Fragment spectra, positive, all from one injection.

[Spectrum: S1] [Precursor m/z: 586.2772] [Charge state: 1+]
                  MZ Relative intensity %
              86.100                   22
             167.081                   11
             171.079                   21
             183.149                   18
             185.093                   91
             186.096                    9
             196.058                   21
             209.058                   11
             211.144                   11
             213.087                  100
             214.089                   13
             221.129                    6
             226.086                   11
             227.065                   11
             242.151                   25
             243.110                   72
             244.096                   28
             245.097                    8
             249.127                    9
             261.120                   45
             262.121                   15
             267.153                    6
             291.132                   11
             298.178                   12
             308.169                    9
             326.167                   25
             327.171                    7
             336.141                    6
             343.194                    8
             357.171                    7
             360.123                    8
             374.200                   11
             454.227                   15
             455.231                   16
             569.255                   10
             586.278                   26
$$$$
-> C24H40N7O10+; most likely C24H39N7O10 as [M+H]+. No structure assigned. Class: Polypeptides. Estimated probability 0.97. RT = 2.2 min.
Candidates for C24H39N7O10 [M+H]+, with the chance of each: CC(C)CC(NC(=O)C1CCCN1C(=O)C(N)CC(=O)O)C(=O)NC(CCC(N)=O)C(=O)NC(CC(N)=O)C(=O)O (in silico): 0.12; something else: 0.88
Peak formulas, by exact mass: 454.227: C15H32N7O9+; 343.194: C22H23N4+; 336.141: C12H22N3O8+; 308.169: C9H22N7O5+; 291.132: C10H19N4O6+; 261.120: C9H17N4O5+; 244.096: C10H10N7O+; 243.110: C9H15N4O4+; 242.151: C11H20N3O3+; 226.086: C12H10N4O+•; 221.129: C12H17N2O2+; 213.087: C7H11N5O3+•; 211.144: C11H19N2O2+; 185.093: C8H13N2O3+; 183.149: C10H19N2O+; 171.079: C10H9N3+•; 167.081: C6H9N5O+•

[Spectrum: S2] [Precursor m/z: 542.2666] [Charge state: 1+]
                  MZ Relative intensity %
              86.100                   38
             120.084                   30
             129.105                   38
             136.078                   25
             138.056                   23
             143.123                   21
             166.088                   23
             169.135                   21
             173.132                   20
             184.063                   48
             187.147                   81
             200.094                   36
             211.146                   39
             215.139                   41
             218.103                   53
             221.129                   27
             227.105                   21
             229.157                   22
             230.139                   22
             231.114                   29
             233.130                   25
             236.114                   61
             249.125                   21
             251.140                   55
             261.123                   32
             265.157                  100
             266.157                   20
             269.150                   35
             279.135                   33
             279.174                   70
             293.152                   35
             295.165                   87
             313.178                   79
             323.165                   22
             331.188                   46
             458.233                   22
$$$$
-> C25H40N3O10+; most likely C25H39N3O10 as [M+H]+. No structure assigned. Class: Carboxylic acids and derivatives. Estimated probability 0.91. RT = 3.4 min.
Candidates for C25H39N3O10 [M+H]+, with the chance of each: CC(C)CC(NC(=O)C(NCC(=O)C(O)C(O)C(O)CO)C(C)O)C(=O)NC(Cc1ccccc1)C(=O)O (in silico): 0.18; CCC(C)C(NC(=O)C(NCC(=O)C(O)C(O)C(O)CO)C(C)O)C(=O)NC(Cc1ccccc1)C(=O)O (in silico): 0.03; something else: 0.79
Peak formulas, by exact mass: 331.188: C15H27N2O6+; 313.178: C15H25N2O5+; 293.152: C15H21N2O4+; 279.174: C18H21N3+•; 279.135: C14H19N2O4+; 265.157: C14H21N2O3+; 251.140: C13H19N2O3+; 249.125: C13H17N2O3+; 236.114: C9H18NO6+; 233.130: C13H17N2O2+; 231.114: C13H15N2O2+; 230.139: C11H20NO4+; 227.105: C10H15N2O4+; 221.129: C12H17N2O2+; 218.103: C9H16NO5+; 184.063: C11H8N2O+•; 169.135: C9H17N2O+; 166.088: C9H12NO2+; 138.056: C7H8NO2+

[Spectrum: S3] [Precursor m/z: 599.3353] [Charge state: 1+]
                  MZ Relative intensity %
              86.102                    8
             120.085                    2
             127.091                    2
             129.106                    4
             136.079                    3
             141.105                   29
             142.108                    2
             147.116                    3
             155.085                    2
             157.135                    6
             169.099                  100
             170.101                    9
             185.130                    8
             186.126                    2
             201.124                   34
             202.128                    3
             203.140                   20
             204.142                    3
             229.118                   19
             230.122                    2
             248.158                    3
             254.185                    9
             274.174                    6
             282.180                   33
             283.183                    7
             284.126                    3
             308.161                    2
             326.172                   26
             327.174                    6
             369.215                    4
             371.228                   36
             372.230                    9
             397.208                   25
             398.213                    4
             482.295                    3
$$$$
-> C27H47N6O9+; most likely C27H46N6O9 as [M+H]+. No structure assigned. Class: Polypeptides. Estimated probability 0.99. RT = 3.5 min.
Peak formulas, by exact mass: 369.215: C17H29N4O5+; 326.172: C15H24N3O5+; 229.118: C8H15N5O3+•; 203.140: C9H19N2O3+; 201.124: C9H17N2O3+; 185.130: C9H17N2O2+; 169.099: C8H13N2O2+

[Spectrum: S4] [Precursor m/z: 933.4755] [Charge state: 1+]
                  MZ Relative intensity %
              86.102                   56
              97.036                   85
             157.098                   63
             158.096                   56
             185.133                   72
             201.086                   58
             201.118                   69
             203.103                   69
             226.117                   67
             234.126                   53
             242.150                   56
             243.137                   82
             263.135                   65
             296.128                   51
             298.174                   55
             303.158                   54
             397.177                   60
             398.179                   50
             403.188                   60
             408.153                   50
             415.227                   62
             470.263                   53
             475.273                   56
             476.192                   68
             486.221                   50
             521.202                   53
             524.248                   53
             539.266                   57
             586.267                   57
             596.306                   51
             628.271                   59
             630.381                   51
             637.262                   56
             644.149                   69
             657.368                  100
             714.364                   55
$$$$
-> Composition C46H65N10O11+; not identified further. Another ion of the same compound would help confirm this. Estimated probability 0.91. RT = 3.8 min.
Peak formulas, by exact mass: 637.262: C26H37N8O11+; 628.271: C24H38N9O11+; 476.192: C20H26N7O7+; 303.158: C14H19N6O2+; 298.174: C9H24N5O6+; 296.128: C16H16N4O2+•; 263.135: C9H19N4O5+; 243.137: C12H15N6+; 234.126: C12H16N3O2+; 203.103: C8H15N2O4+; 185.133: C14H17+; 157.098: C7H13N2O2+

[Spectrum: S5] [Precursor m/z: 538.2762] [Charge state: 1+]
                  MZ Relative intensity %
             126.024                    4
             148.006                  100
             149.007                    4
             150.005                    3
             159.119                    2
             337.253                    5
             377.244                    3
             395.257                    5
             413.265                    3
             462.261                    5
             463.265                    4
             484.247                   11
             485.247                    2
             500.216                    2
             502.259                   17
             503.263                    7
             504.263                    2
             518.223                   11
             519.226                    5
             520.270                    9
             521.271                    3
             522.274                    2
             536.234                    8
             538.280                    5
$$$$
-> Composition C26H45NNaO7S+; not identified further. Class: Steroids and steroid derivatives. Estimated probability 1.00. RT = 4.2 min.
Peak formulas, by exact mass: 538.280: precursor; 337.253: C22H34NaO+; 148.006: C4H6NO3S+

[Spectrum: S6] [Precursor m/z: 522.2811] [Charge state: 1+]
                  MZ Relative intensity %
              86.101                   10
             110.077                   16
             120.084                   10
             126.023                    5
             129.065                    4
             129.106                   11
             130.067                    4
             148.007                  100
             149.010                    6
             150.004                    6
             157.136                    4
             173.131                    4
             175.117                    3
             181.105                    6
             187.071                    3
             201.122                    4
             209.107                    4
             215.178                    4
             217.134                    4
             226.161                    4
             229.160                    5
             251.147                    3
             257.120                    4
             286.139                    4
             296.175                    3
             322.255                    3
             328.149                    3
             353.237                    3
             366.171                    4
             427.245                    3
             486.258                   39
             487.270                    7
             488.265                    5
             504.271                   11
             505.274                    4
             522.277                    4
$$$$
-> C26H45NNaO6S+; most likely C26H45NO6S as [M+Na]+. No structure assigned. Class: Steroids and steroid derivatives. Estimated probability 0.90. RT = 4.5 min.
Candidates for C26H45NO6S [M+Na]+, with the chance of each: Taurodeoxycholic acid, CC(CCC(=O)NCCS(=O)(=O)O)C1CCC2C3CCC4CC(O)CCC4(C)C3CC(O)C12C: 0.23; CC(CCC(=O)NCCS(=O)(=O)O)C1CCC2C1C(C)CC1C2C(O)CC2CC(O)CCC21C: 0.04; something else: 0.73
Peak formulas, by exact mass: 229.160: C16H21O+; 181.105: C11H17S+; 150.004: C3H4NO6+; 148.007: C4H6NO3S+; 130.067: C9H8N+; 126.023: C2H8NO3S+; 120.084: C5H14NS+

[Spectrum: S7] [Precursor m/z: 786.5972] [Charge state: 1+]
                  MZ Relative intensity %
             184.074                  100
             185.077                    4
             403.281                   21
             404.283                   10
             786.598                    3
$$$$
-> phosphatidylcholine; PC 36:2; C44H84NO8P; [M+H]+. Sum composition; the individual chains are not resolved. RT = 8.1 min.
Peak formulas, by exact mass: 786.598: precursor; 404.283: C24H38NO4+; 184.074: C5H15NO4P+

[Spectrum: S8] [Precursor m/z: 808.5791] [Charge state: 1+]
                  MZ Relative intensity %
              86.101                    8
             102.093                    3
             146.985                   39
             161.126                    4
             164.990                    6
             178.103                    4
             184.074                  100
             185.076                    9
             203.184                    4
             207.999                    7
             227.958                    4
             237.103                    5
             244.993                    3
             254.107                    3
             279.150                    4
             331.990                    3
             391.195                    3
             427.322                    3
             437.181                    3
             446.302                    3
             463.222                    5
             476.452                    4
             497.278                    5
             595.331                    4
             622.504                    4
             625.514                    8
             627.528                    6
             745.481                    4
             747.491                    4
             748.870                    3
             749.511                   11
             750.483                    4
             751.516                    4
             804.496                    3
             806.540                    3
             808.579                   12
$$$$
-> C46H83NO8P+; most likely C46H82NO8P as [M+H]+. No structure assigned. Class: Glycerophospholipids. Estimated probability 0.91. RT = 9.9 min.
Peak formulas, by exact mass: 184.074: C5H15NO4P+; 146.985: C4H4O4P+

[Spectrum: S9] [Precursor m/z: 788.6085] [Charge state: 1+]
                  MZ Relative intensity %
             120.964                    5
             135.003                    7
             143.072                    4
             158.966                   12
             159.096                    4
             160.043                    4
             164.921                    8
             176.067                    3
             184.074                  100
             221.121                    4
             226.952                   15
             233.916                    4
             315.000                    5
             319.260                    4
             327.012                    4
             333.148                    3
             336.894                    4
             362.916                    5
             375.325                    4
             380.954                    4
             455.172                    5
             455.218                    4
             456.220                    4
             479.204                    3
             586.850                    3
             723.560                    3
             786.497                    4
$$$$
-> [M+H]+ of PC 36:1, C44H86NO8P (rule-based lipid annotation). RT = 10.4 min.
Peak formulas, by exact mass: 184.074: C5H15NO4P+

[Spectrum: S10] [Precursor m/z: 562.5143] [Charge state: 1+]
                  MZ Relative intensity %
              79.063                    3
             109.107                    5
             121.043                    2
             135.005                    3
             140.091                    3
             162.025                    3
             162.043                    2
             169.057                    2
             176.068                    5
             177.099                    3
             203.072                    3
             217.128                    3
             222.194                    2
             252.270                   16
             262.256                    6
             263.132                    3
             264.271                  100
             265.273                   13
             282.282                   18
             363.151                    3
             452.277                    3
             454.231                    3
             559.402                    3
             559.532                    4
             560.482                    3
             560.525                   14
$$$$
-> Lipid: Cer 18:1;O2/18:2 (C36H67NO3, [M+H]+). Double-bond positions are not determined. RT = 11.1 min.
Peak formulas, by exact mass: 264.271: C18H34N+; 252.270: C17H34N+

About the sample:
Sample origin: Mus musculus
Mass spectrometer: maXis 4G
Material: ileum
Extract: methanol-water (7:3)
Treatment: PLT bile acid gavage
Dataset: Bile acids gavage experiment
